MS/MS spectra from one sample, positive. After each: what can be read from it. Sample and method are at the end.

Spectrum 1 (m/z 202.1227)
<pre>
m=72.0814 h=144 [C4H10N+ (C9H6O lost)]
m=98.0604 h=86 [C5H8NO+ (C8H8 lost)]
m=103.0543 h=20 [C8H7+ (C5H9NO lost)]
m=131.0492 h=893 [C9H7O+ (C4H9N lost)]
m=132.0525 h=53
m=202.1226 h=999 [precursor]
</pre>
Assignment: C13H15NO, seen as [M+H]+. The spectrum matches 1-Cinnamoylpyrrolidine, O=C(C=Cc1ccccc1)N1CCCC1 (MSI level 2). (Phenylpropanoids and polyketides / Cinnamic acids and derivatives). RT 209 s.

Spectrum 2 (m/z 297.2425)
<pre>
m=57.0706 h=454 [C4H9+]
m=67.0549 h=476 [C5H7+]
m=69.0705 h=431 [C5H9+]
m=71.0862 h=327 [C5H11+]
m=81.0704 h=571 [C6H9+]
m=83.0860 h=315 [C6H11+]
m=93.0704 h=256 [C7H9+]
m=95.0860 h=714 [C7H11+]
m=97.1015 h=230 [C7H13+]
m=107.0858 h=252 [C8H11+ (C10H22O3 lost)]
m=109.1014 h=386 [C8H13+ (C10H20O3 lost)]
m=121.1014 h=230
m=169.1591 h=197 [C11H21O+ (C7H12O2 lost)]
m=183.1379 h=999 [C11H19O2+ (C7H14O lost)]
</pre>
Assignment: Best formula C18H32O3 as [M+H]+; not identified further. RT 378 s.

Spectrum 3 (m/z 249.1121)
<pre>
m=83.0132 h=106 [C4H3O2+ (C10H14O2 lost)]
m=91.0546 h=593 [C7H7+ benzyl/tropylium]
m=105.0701 h=999 [C8H9+ (C6H8O4 lost)]
m=113.0236 h=111 [C5H5O3+ (C9H12O lost)]
m=115.0392 h=347 [C5H7O3+ (C9H10O lost)]
m=115.0544 h=264 [C9H7+ (C5H10O4 lost)]
m=117.0700 h=316 [C9H9+ (C5H8O4 lost)]
m=129.0698 h=150 [C10H9+ (C4H8O4 lost)]
m=153.0699 h=387 [C12H9+ (C2H8O4 lost)]
m=155.0855 h=188 [C12H11+ (C2H6O4 lost)]
m=170.0725 h=104 [C12H10O+•]
m=181.0646 h=347 [C13H9O+ (CH8O3 lost)]
m=185.0959 h=347 [C13H13O+ (CH2O2 + H2O lost)]
m=213.0909 h=176 [C14H13O2+ (2 H2O lost)]
</pre>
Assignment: Neutral formula C14H16O4 ([M+H]+); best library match 3-hydroxy-4-methoxy-2-(2-phenylethyl)-2,3-dihydropyran-6-one, SMILES COC1=CC(=O)OC(CCc2ccccc2)C1O. Compound class: Phenylpropanoids and polyketides / Kavalactones. RT 188 s.

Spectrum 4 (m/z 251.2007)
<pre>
m=67.0549 h=925 [C5H7+ (C11H20O2 lost)]
m=69.0705 h=225 [C5H9+ (C11H18O2 lost)]
m=79.0548 h=254 [C6H7+ (C10H20O2 lost)]
m=81.0704 h=999 [C6H9+ (C10H18O2 lost)]
m=83.0860 h=270 [C6H11+ (C10H16O2 lost)]
m=93.0704 h=401 [C7H9+ (C9H18O2 lost)]
m=95.0860 h=999 [C7H11+ (C9H16O2 lost)]
m=97.0652 h=245 [C6H9O+ (C10H18O lost)]
m=107.0859 h=335 [C8H11+ (C8H16O2 lost)]
m=109.1015 h=495 [C8H13+ (C8H14O2 lost)]
m=111.0808 h=162 [C7H11O+ (C9H16O lost)]
m=121.1014 h=510
m=133.1013 h=297
m=135.1170 h=332 [C10H15+ (C6H12O2 lost)]
</pre>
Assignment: [M+H]+ of C16H26O2. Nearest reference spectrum Sclareolide, CC1(C)CCCC2(C)C1CCC1(C)OC(=O)CC12; the fit is partial, so an isomer is as likely. Belongs to Organoheterocyclic compounds / Naphthofurans. RT 312 s.

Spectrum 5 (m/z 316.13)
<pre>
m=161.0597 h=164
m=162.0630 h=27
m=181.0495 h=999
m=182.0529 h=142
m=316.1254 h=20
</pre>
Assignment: Unassigned. RT 255 s.

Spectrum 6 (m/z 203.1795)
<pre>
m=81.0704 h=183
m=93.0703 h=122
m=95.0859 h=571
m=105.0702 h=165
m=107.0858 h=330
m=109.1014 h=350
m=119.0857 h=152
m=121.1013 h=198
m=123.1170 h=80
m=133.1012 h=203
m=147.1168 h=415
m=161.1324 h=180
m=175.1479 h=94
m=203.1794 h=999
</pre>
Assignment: Unknown. RT 248 s.

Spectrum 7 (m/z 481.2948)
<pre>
m=67.0548 h=438 [C5H7+]
m=95.0495 h=999 [C6H7O+]
m=97.0651 h=254 [C6H9O+]
m=105.0701 h=154 [C8H9+]
m=107.0857 h=204 [C8H11+]
m=111.0806 h=240 [C7H11O+]
m=123.0805 h=324 [C8H11O+]
m=135.0803 h=155 [C9H11O+]
m=145.1012 h=182 [C11H13+]
m=147.1167 h=307 [C11H15+]
m=159.1166 h=183 [C12H15+]
m=165.0909 h=134 [C10H13O2+]
m=171.1168 h=185 [C13H15+]
m=189.1272 h=328 [C13H17O+]
</pre>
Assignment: [M+H-2H2O]+ of 3-Epi-Isocucurbitacin D (C30H44O7); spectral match. CC(C)(O)C=CC(=O)C(C)(O)C1C(O)CC2(C)C3CC=C4C(CC(=O)C(O)C4(C)C)C3(C)C(=O)CC12C Could also be Cucurbitacin D (CC(C)(O)C=CC(=O)C(C)(O)C1C(O)CC2(C)C3CC=C4C(CC(O)C(=O)C4(C)C)C3(C)C(=O)CC12C). Class: Lipids and lipid-like molecules > Steroids and steroid derivatives. RT 208 s.

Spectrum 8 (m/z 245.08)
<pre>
m=147.0439 h=999 [C9H7O2+ (C5H6O2 lost)]
m=157.0648 h=308 [C11H9O+ (C3H4O3 lost)]
m=161.0592 h=152 [C10H9O2+ (C4H4O2 lost)]
m=184.0520 h=115 [C12H8O2+•]
m=185.0058 h=121
m=185.0595 h=398 [C12H9O2+ (C2H4O2 lost)]
m=185.9644 h=144
m=189.0907 h=134 [C12H13O2+ (C2O2 lost)]
m=195.0440 h=230 [C13H7O2+ (CH6O2 lost)]
m=199.0750 h=258 [C13H11O2+ (CH2O2 lost)]
m=202.0621 h=240 [C12H10O3+•]
m=213.0550 h=155 [C13H9O3+ (CH4O lost)]
m=217.0858 h=875 [C13H13O3+ (CO lost)]
m=245.0805 h=882 [precursor]
</pre>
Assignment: 6-[2-(4-Hydroxyphenyl)ethenyl]-4-methoxypyran-2-one, C14H12O4, [M+H]+, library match (level 2). SMILES COc1cc(C=Cc2ccc(O)cc2)oc(=O)c1. (Kavalactones). RT 193 s.

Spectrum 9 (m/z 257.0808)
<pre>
m=55.0186 h=50 [C3H3O+]
m=105.0339 h=81
m=135.0805 h=64
m=171.0804 h=44 [C12H11O+ (C3H2O3 lost)]
m=197.0598 h=82 [C13H9O2+ (C2H4O2 lost)]
m=199.0754 h=178 [C13H11O2+ (C2H2O2 lost)]
m=209.0597 h=41 [C14H9O2+ (CH4O2 lost)]
m=215.0703 h=105 [C13H11O3+ (C2H2O lost)]
m=224.0467 h=62
m=225.0541 h=49
m=227.0702 h=345 [C14H11O3+ (CH2O lost)]
m=239.0702 h=999 [C15H11O3+ (H2O lost)]
m=240.0734 h=106
m=257.0808 h=155 [precursor]
</pre>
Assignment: [M+H-H2O]+, C15H14O5, COC1=CC(=O)OC(C=Cc2ccc3c(c2)OCO3)C1, methysticin [level 2] Regioisomers cannot be ruled out by MS2. Class: Kavalactones. RT 228 s.

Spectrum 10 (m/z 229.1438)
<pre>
m=57.0343 h=999 [C3H5O+ (C9H16O3 lost)]
m=67.0549 h=319 [C5H7+ (C7H14O4 lost)]
m=69.0706 h=142 [C5H9+ (C7H12O4 lost)]
m=79.0548 h=172 [C6H7+ (C6H14O4 lost)]
m=81.0705 h=410 [C6H9+ (C6H12O4 lost)]
m=91.0547 h=119 [C7H7+ (C5H14O4 lost)]
m=93.0704 h=242 [C7H9+ (C5H12O4 lost)]
m=95.0860 h=279 [C7H11+ (C5H10O4 lost)]
m=105.0703 h=245 [C8H9+ (C4H12O4 lost)]
m=107.0860 h=235 [C8H11+ (C4H10O4 lost)]
m=109.1016 h=195 [C8H13+ (C4H8O4 lost)]
m=119.0859 h=154 [C9H11+ (C3H10O4 lost)]
m=121.1015 h=132
m=147.1169 h=313 [C11H15+ (CH6O4 lost)]
</pre>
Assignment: Formula only (level 4): C12H20O4, [M+H]+. RT 364 s.

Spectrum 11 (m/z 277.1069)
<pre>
m=67.0548 h=64
m=69.0705 h=53
m=79.0547 h=77 [C6H7+ (C9H10O5 lost)]
m=81.0704 h=79
m=93.0703 h=122
m=95.0859 h=68
m=107.0858 h=90
m=109.0652 h=58 [C7H9O+ (C8H8O4 lost)]
m=121.1015 h=65
m=131.0492 h=352 [C9H7O+ (C6H10O4 lost)]
m=135.0441 h=999 [C8H7O2+ (C7H10O3 lost)]
m=135.1167 h=58
m=161.0596 h=495 [C10H9O2+ (C5H8O3 lost)]
m=227.0703 h=52 [C14H11O3+ (CH6O2 lost)]
</pre>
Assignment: Tentative: 7,8-dihydromethysticin (C15H16O5, [M+H]+), COC1=CC(=O)OC(CCc2ccc3c(c2)OCO3)C1, or a close isomer. Class: Phenylpropanoids and polyketides / Kavalactones. RT 236 s.

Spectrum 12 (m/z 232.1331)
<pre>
m=72.0813 h=180 [C4H10N+ (C10H8O2 lost)]
m=98.0603 h=55 [C5H8NO+ (C9H10O lost)]
m=133.0647 h=33 [C9H9O+ (C5H9NO lost)]
m=161.0596 h=999 [C10H9O2+ (C4H9N lost)]
m=162.0629 h=77
m=232.1330 h=536 [precursor]
</pre>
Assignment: C14H17NO2, seen as [M+H]+. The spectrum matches Piperlotine A, COc1ccc(C=CC(=O)N2CCCC2)cc1 (MSI level 2). Compound class: Phenylpropanoids and polyketides / Cinnamic acids and derivatives. RT 215 s.

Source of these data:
Sample origin: Euphorbiaceae
Instrument: Q-Exactive Plus
Preparation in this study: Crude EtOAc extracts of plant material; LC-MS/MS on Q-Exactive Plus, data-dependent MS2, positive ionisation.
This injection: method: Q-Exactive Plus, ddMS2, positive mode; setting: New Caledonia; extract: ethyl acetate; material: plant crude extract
Title: New Caledonian Euphorbiaceae part2
Repository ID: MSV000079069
